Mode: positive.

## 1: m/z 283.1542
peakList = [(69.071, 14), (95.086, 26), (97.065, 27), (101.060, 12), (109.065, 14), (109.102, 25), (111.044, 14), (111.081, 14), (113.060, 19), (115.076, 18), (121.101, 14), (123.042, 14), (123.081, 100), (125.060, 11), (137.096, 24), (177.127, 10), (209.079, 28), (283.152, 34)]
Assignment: Likely formula C15H22O5 ([M+H]+, ion C15H23O5+). RT 8.7 min.
Chance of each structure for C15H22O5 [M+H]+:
  34% artemisinin, CC1CCC2C(C)C(=O)OC3OC4(C)CCC1C32OO4
  9% CC(C=CC1(O)C2(C)COC1(C)CC(O)C2)=CC(=O)O
  5% CC1CCC23OOC(C)(O2)C2OC3(C1)C(C)C(=O)C2C
  52% something else

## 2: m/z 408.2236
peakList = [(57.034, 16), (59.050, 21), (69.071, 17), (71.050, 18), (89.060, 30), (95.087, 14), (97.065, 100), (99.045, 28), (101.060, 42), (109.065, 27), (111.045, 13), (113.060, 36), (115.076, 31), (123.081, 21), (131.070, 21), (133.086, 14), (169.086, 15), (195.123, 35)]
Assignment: Peaks explained: 113.060 C6H9O2+, 101.060 C5H9O2+, 97.065 C6H9O+. Likely formula C18H30O9 ([M+NH4]+, ion C18H34NO9+). RT 7.8 min.

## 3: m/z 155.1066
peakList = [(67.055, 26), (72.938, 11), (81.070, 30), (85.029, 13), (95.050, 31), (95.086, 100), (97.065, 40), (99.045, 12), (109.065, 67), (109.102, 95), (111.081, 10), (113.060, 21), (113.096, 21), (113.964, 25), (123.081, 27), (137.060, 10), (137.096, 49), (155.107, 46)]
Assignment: Likely formula C9H14O2 ([M+H]+, ion C9H15O2+). RT 8.9 min.

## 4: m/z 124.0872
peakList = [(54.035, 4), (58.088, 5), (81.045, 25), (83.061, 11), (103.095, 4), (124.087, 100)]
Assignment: Assigned ions: 83.061 C4H7N2+, 81.045 C4H5N2+, 54.035 C3H4N+. The ion is C6H10N3+. RT 9.9 min.

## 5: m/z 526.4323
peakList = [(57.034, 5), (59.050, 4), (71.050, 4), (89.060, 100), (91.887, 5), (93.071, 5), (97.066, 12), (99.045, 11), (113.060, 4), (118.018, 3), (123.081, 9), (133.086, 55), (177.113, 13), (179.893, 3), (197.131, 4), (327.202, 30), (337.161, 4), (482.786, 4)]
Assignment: Likely formula C27H56O8 ([M+NH4]+, ion C27H60NO8+). RT 7.3 min.
Chance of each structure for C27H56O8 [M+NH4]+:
  19% CCCCCCCCCCCCCOCCOCCOCCOCCOCCOCCOCCO
  10% CCCCCCCCCCCC(C)OCCOCCOCCOCCOCCOCCOCCO (in silico)
  71% something else

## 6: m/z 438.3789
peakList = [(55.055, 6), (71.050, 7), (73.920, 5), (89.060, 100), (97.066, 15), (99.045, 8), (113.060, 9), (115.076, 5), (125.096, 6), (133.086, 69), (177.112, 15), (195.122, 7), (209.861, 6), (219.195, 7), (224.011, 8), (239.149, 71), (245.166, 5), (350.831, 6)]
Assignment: Fragment formulas: 239.149 C10H23O6+, 195.122 C8H19O5+, 113.060 C6H9O2+, 99.045 C5H7O2+, 97.066 C6H9O+, 71.050 C4H7O+. Likely formula C23H48O6 ([M+NH4]+, ion C23H52NO6+). RT 7.3 min.
Chance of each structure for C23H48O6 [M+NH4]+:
  22% 2-[2-[2-[2-(2-tridecoxyethoxy)ethoxy]ethoxy]ethoxy]ethanol, CCCCCCCCCCCCCOCCOCCOCCOCCOCCO
  5% CCCCCCCCCCCC(C)OCCOCCOCCOCCOCCO (in silico)
  73% something else

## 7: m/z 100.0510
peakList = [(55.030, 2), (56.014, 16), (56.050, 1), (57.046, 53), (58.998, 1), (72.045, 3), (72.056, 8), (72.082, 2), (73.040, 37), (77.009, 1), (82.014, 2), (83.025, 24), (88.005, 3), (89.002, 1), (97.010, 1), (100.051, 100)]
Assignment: Likely formula C3H5N3O ([M+H]+, ion C3H6N3O+). RT 1.8 min.

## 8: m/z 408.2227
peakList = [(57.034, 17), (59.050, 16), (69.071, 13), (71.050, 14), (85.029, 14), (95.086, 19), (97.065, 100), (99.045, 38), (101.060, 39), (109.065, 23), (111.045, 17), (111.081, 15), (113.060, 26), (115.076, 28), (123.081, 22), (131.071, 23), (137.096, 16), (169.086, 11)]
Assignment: Likely formula C18H30O9 ([M+NH4]+, ion C18H34NO9+). RT 7.1 min.

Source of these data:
Source: Homo sapiens
Mass spectrometer: Q Exactive
Preparation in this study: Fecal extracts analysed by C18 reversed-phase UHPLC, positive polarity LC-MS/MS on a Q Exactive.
Material: feces
Method: C18 RP-UHPLC, positive LC-MS/MS, Q Exactive
Time: day 10
Data set: SEED - Hyperbaric Follow-Up Nov 2020
